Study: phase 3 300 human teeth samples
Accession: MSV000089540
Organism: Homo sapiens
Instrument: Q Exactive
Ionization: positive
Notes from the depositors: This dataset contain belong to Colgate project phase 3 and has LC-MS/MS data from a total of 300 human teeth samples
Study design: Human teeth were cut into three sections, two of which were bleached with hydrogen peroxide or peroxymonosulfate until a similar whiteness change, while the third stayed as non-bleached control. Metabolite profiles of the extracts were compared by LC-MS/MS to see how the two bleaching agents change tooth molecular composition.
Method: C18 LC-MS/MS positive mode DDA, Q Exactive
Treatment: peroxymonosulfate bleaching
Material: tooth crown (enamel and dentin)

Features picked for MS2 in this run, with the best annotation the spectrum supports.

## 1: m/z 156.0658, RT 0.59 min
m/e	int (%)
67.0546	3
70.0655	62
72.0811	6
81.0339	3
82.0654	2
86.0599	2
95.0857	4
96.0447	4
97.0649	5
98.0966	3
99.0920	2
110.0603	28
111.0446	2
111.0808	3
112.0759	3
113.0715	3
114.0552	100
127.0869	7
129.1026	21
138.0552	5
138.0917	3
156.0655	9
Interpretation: Fragment formulas: 138.0552 C7H8NO2+, 114.0552 C5H8NO2+, 110.0603 C6H8NO+, 97.0649 C6H9O+, 72.0811 C4H10N+, 70.0655 C4H8N+. The ion is C7H10NO3+.

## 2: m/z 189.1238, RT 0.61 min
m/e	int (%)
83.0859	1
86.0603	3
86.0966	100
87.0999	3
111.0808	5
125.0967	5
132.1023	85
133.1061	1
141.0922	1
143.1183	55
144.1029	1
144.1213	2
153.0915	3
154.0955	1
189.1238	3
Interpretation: Assigned ions: 143.1183 C7H15N2O+, 132.1023 C6H14NO2+, 111.0808 C7H11O+, 86.0966 C5H12N+. C8H17N2O3+; most likely C8H16N2O3 as [M+H]+. No structure assigned. Class: Carboxylic acids and derivatives.
Candidates for C8H16N2O3 [M+H]+, with the chance of each: 0.15 Gly-Ile, CCC(C)C(NC(=O)CN)C(=O)O; 0.12 Gly-Leu, CC(C)CC(NC(=O)CN)C(=O)O; 0.73 other

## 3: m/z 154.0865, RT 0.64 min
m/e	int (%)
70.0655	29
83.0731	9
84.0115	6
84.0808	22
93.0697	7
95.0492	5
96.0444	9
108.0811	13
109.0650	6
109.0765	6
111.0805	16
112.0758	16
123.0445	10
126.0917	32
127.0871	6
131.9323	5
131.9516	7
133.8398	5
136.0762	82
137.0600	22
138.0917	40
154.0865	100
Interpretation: The ion is C8H12NO2+.
